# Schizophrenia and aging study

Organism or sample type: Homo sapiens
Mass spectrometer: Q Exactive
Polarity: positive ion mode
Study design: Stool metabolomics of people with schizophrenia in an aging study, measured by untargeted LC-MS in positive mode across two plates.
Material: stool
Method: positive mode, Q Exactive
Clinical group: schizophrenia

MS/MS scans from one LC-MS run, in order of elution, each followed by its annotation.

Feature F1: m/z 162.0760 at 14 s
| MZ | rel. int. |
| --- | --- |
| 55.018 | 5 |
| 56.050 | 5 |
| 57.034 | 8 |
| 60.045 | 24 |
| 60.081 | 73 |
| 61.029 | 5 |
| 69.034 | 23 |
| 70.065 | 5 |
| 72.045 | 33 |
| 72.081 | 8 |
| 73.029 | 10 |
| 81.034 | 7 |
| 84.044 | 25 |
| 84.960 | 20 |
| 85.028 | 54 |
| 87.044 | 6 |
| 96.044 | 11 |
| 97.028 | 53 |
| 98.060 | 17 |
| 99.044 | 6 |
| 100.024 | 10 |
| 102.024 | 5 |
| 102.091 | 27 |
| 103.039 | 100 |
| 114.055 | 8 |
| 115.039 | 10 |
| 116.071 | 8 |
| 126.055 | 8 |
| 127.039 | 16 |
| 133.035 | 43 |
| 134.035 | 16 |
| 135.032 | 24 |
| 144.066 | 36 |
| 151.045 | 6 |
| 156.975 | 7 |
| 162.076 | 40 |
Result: Composition C6H12NO4+; not identified further.
Annotated peaks: 55.018 C3H3O+ (C3H9NO3 lost); 56.050 C3H6N+ (C3H6O4 lost); 57.034 C3H5O+ (C3H7NO3 lost); 60.045 C2H6NO+ (C4H6O3 lost); 60.081 C3H10N+ (C3H2O4 lost); 61.029 C2H5O2+ (C4H7NO2 lost); 69.034 C4H5O+ (C2H7NO3 lost); 70.065 C4H8N+ (C2H4O4 lost); 72.045 C3H6NO+ (C3H6O3 lost); 72.081 C4H10N+ (C2H2O4 lost); 73.029 C3H5O2+ (C3H7NO2 lost); 81.034 C5H5O+ (CH7NO3 lost); 84.044 C4H6NO+ (C2H6O3 lost); 85.028 C4H5O2+ (C2H7NO2 lost); 87.044 C4H7O2+ (C2H5NO2 lost); 96.044 C5H6NO+ (CH6O3 lost); 97.028 C5H5O2+ (CH7NO2 lost); 98.060 C5H8NO+ (CH2O2 + H2O lost); 99.044 C5H7O2+ (CH5NO2 lost); 103.039 C4H7O3+ (C2H5NO lost); 114.055 C5H8NO2+ (CH4O2 lost); 115.039 C5H7O3+ (CH5NO lost); 116.071 C5H10NO2+ (CH2O2 lost); 126.055 C6H8NO2+ (2 H2O lost); 127.039 C6H7O3+ (H2O + NH3 lost); 144.066 C6H10NO3+ (H2O lost); 162.076 precursor

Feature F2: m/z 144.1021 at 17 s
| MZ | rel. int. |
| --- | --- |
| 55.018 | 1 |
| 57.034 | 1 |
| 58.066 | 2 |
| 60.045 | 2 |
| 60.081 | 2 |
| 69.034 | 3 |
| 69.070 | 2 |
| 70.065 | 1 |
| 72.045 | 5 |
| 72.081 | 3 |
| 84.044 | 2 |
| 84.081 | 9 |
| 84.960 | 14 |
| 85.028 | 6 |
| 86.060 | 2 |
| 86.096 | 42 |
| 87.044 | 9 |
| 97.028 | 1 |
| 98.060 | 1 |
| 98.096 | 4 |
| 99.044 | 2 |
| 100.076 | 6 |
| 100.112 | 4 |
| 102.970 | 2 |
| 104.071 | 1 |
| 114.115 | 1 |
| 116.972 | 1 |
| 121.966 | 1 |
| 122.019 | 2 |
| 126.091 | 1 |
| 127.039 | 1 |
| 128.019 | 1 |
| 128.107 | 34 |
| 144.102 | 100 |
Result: Composition C7H14NO2+; not identified further.
Annotated peaks: 58.066 C3H8N+ (C4H6O2 lost); 60.045 C2H6NO+ (C5H8O lost); 60.081 C3H10N+ (C4H4O2 lost); 69.034 C4H5O+ (C3H9NO lost); 69.070 C5H9+ (C2H5NO2 lost); 72.045 C3H6NO+ (C4H8O lost); 72.081 C4H10N+ (C3H4O2 lost); 84.044 C4H6NO+ (C3H8O lost); 84.081 C5H10N+ (C2H4O2 lost); 85.028 C4H5O2+ (C3H9N lost); 86.060 C4H8NO+ (C3H6O lost); 86.096 C5H12N+ (C2H2O2 lost); 87.044 C4H7O2+ (C3H7N lost); 98.096 C6H12N+ (CH2O2 lost); 99.044 C5H7O2+ (C2H7N lost); 100.076 C5H10NO+ (C2H4O lost); 100.112 C6H14N+ (CO2 lost); 144.102 precursor

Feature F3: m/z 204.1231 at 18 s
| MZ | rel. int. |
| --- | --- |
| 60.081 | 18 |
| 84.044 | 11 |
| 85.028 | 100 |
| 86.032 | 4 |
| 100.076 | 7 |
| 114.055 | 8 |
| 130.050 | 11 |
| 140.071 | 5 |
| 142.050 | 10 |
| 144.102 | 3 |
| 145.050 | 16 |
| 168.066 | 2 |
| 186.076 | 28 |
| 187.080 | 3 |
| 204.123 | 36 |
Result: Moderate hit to Acetylcarnitine, CC(=O)OC(CC(=O)O)C[N+](C)(C)C; C9H18NO4 as [M]+. The formula is firmer than the structure. Lipid shorthand: CAR 2:0.
Annotated peaks: 60.081 C3H10N+ (C6H8O4 lost); 85.028 C4H5O2+ (C5H13NO2 lost); 144.102 C7H14NO2+ (C2H4O2 lost); 145.050 C6H9O4+ (C3H9N lost); 204.123 precursor
